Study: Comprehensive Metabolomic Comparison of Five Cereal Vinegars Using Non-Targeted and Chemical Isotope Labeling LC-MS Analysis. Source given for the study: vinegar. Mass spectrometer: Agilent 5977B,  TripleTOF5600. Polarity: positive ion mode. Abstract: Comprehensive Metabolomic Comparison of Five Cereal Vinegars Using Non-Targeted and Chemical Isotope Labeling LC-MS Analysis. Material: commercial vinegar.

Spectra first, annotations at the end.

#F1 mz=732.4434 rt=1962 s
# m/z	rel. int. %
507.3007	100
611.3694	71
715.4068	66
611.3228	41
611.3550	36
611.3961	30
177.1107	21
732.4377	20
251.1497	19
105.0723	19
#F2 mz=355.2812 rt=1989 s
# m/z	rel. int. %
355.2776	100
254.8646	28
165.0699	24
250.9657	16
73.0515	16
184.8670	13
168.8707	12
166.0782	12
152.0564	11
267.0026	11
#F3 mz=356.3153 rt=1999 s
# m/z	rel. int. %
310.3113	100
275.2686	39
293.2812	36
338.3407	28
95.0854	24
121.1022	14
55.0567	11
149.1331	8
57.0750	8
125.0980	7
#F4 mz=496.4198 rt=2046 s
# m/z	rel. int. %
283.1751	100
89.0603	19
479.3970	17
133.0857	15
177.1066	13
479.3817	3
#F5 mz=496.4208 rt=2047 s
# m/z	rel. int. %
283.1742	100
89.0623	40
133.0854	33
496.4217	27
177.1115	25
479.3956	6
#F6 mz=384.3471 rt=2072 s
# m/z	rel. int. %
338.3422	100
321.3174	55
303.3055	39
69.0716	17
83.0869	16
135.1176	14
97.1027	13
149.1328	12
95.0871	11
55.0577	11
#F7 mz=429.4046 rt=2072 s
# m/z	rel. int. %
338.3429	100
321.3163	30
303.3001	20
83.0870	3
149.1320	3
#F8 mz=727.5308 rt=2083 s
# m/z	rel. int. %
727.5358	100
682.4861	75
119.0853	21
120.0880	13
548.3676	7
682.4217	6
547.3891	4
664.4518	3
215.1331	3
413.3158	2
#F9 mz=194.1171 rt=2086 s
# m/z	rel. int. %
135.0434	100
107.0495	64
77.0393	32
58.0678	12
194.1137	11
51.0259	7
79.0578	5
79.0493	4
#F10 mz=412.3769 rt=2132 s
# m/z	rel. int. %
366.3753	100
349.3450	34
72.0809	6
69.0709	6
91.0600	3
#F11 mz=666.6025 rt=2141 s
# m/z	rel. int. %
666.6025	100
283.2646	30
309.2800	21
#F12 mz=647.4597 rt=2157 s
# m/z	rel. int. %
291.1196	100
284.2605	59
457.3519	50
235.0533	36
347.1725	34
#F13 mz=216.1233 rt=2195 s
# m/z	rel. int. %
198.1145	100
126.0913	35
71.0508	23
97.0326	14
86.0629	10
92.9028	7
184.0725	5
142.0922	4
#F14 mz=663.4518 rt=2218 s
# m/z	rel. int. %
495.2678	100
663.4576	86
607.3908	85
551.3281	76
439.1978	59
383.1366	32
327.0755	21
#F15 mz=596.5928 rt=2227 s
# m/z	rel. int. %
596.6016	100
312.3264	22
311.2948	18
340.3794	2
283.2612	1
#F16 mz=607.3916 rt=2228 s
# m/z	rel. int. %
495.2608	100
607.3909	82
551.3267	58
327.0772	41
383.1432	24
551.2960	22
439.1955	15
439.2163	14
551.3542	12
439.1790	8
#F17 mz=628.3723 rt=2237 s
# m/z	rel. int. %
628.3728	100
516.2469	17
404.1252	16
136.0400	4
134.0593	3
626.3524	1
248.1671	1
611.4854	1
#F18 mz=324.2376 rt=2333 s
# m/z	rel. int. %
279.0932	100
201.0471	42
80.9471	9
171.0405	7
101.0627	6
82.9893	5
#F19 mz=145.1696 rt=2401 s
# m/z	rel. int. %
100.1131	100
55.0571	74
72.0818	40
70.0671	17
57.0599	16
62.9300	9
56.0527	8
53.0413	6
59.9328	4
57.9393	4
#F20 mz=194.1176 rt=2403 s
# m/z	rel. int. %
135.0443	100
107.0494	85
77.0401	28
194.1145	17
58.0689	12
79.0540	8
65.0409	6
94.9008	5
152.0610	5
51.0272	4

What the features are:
F1 (732.4434): Unassigned.
F2 (355.2812): Unassigned.
F3 (356.3153): Likely formula C21H41NO3 ([M+H]+, ion C21H42NO3+). Estimated probability 0.92.
Fragment ions: 310.3113 C20H40NO+ (loss of CH2O2); 149.1331 C11H17+; 121.1022 C9H13+; 95.0854 C7H11+
F4 (496.4198): Likely formula C26H54O7 ([M+NH4]+, ion C26H58NO7+). Likely class: Organooxygen compounds.
Possible structures for C26H54O7 [M+NH4]+ (probability): 3,6,9,12,15,18-Hexaoxadotriacontan-1-ol, CCCCCCCCCCCCCCOCCOCCOCCOCCOCCOCCO 0.30; CCCCCCCCCCCCC(C)OCCOCCOCCOCCOCCOCCO (in silico) 0.07; none of these 0.63
Fragment ions: 479.3970 C26H55O7+ (loss of NH3); 283.1751 C12H27O7+
F5 (496.4208): Likely formula C26H54O7 ([M+NH4]+, ion C26H58NO7+).
Possible structures for C26H54O7 [M+NH4]+ (probability): 3,6,9,12,15,18-Hexaoxadotriacontan-1-ol, CCCCCCCCCCCCCCOCCOCCOCCOCCOCCOCCO 0.30; CCCCCCCCCCCCC(C)OCCOCCOCCOCCOCCOCCO (in silico) 0.07; none of these 0.63
Fragment ions: 496.4217 C26H58NO7+ (precursor); 479.3956 C26H55O7+ (loss of NH3); 283.1742 C12H27O7+
F6 (384.3471): Likely formula C23H45NO3 ([M+H]+, ion C23H46NO3+).
Fragment ions: 338.3422 C22H44NO+ (loss of CH2O2); 321.3174 C22H41O+ (loss of CH5NO2); 303.3055 C22H39+ (loss of CH7NO3); 149.1328 C11H17+; 135.1176 C10H15+
F7 (429.4046): The ion is C25H53N2O3+. Estimated probability 0.97.
Fragment ions: 338.3429 C22H44NO+ (loss of C3H9NO2); 321.3163 C22H41O+; 303.3001 C17H39N2O2+
F8 (727.5308): No annotation.
F9 (194.1171): The ion is C11H16NO2+. Estimated probability 1.00.
Fragment ions: 135.0434 C8H7O2+ (loss of C3H9N); 107.0495 C7H7O+ (loss of C4H9NO); 77.0393 C6H5+
F10 (412.3769): Likely formula C25H49NO3 ([M+H]+, ion C25H50NO3+).
Fragment ions: 366.3753 C24H48NO+ (loss of CH2O2); 72.0809 C4H10N+; 69.0709 C5H9+
F11 (666.6025): The ion is C41H80NO5+. Estimated probability 0.94.
Fragment ions: 666.6025 C41H80NO5+ (precursor); 309.2800 C20H37O2+; 283.2646 C18H35O2+
F12 (647.4597): Not annotated.
F13 (216.1233): No confident match or formula.
F14 (663.4518): C42H63O4P, seen as [M+H]+. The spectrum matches Tris(2,4-di-tert-butylphenyl)phosphate, c1(C(C)(C)C)ccc(OP(=O)(Oc2ccc(C(C)(C)C)cc2C(C)(C)C)Oc2ccc(C(C)(C)C)cc2C(C)(C)C)c(C(C)(C)C)c1 (MSI level 2).
Fragment ions: 663.4576 C42H64O4P+ (precursor); 607.3908 C38H56O4P+ (loss of C4H8); 551.3281 C34H48O4P+; 495.2678 C30H40O4P+
F15 (596.5928): The ion is C38H78NO3+. Likely class: Fatty Acyls. Estimated probability 1.00.
Fragment ions: 596.6016 C38H78NO3+ (precursor); 312.3264 C20H42NO+; 311.2948 C20H39O2+
F16 (607.3916): No annotation.
F17 (628.3723): Level 2: Bemotrizinol | C38H49N3O5 | [M+H]+ | CCCCC(CC)COc1ccc(-c2nc(-c3ccc(OC)cc3)nc(-c3ccc(OCC(CC)CCCC)cc3O)n2)c(O)c1.
Fragment ions: 628.3728 C38H50N3O5+ (precursor); 404.1252 C22H18N3O5+; 136.0400 C7H6NO2+; 134.0593 C8H8NO+
F18 (324.2376): No annotation.
F19 (145.1696): Likely formula C8H20N2 ([M+H]+, ion C8H21N2+). Likely class: Organonitrogen compounds.
Fragment ions: 100.1131 C6H14N+ (loss of C2H7N); 72.0818 C4H10N+ (loss of C4H11N)
F20 (194.1176): The ion is C11H16NO2+.
Possible structures for C11H16NO2 [M]+ (probability): (4-carboxyphenyl)methyl-trimethylazanium, C[N+](C)(C)Cc1ccc(C(=O)O)cc1 0.12; C[N+](C)(C)CC(=O)c1ccc(O)cc1 (in silico) 0.05; none of these 0.83
Fragment ions: 135.0443 C8H7O2+ (loss of C3H9N); 107.0494 C7H7O+ (loss of C4H9NO); 79.0540 C6H7+
